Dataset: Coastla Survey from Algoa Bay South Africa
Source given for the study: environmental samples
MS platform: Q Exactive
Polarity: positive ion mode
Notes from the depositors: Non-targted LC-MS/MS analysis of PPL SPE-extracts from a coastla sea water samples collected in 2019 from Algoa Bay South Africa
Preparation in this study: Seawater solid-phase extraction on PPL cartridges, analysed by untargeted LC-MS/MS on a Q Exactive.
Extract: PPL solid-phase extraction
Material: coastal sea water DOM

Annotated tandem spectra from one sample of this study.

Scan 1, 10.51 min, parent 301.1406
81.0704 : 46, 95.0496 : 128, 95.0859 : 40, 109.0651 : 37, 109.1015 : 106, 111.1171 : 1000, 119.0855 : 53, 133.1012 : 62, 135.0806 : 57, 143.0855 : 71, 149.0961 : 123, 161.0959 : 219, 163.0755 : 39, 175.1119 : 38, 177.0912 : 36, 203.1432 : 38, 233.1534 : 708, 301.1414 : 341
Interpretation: Composition C16H22NaO4+; not identified further. This ion alone may not settle the call. (p = 0.98).
Peak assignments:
  81.0704: C6H9+
  95.0496: C6H7O+
  95.0859: C7H11+
  109.1015: C8H13+
  111.1171: C8H15+
  119.0855: C9H11+
  133.1012: C10H13+
  135.0806: C9H11O+
  143.0855: C11H11+
  149.0961: C10H13O+
  161.0959: C11H13O+
  233.1534: C15H21O2+
  301.1414: C16H22NaO4+ precursor

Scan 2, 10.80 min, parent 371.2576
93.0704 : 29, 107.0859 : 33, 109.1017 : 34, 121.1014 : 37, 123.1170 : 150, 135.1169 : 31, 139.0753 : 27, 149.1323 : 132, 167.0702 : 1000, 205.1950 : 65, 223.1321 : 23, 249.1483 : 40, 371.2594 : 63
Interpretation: Composition C24H35O3+; not identified further. Class: Prenol lipids. (p = 1.00).
Peak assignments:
  123.1170: C9H15+
  149.1323: C11H17+
  167.0702: C9H11O3+
  205.1950: C15H25+
  249.1483: C15H21O3+
  371.2594: C24H35O3+ precursor

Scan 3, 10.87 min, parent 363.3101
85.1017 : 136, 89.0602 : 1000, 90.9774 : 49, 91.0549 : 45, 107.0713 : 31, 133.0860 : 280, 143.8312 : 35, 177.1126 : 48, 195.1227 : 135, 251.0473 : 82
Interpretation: Composition C20H43O5+; not identified further. Class: Organooxygen compounds. (p = 1.00).
Peak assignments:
  85.1017: C6H13+
  91.0549: C7H7+
  195.1227: C8H19O5+

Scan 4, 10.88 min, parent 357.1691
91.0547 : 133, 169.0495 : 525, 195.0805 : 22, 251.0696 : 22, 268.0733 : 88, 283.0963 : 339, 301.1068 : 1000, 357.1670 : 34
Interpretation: Composition C21H25O5+; not identified further. (p = 1.00).
Peak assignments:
  91.0547: C7H7+
  169.0495: C8H9O4+
  283.0963: C17H15O4+
  301.1068: C17H17O5+
  357.1670: C21H25O5+ precursor

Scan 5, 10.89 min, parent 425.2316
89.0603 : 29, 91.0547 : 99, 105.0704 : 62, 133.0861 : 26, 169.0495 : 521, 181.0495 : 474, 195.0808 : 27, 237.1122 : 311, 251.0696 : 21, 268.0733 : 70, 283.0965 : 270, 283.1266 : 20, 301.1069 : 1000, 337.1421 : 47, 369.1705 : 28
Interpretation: Composition C26H33O5+; not identified further. (p = 0.99).
Peak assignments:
  91.0547: C7H7+
  105.0704: C8H9+
  169.0495: C8H9O4+
  181.0495: C9H9O4+
  237.1122: C13H17O4+
  283.0965: C17H15O4+
  301.1069: C17H17O5+
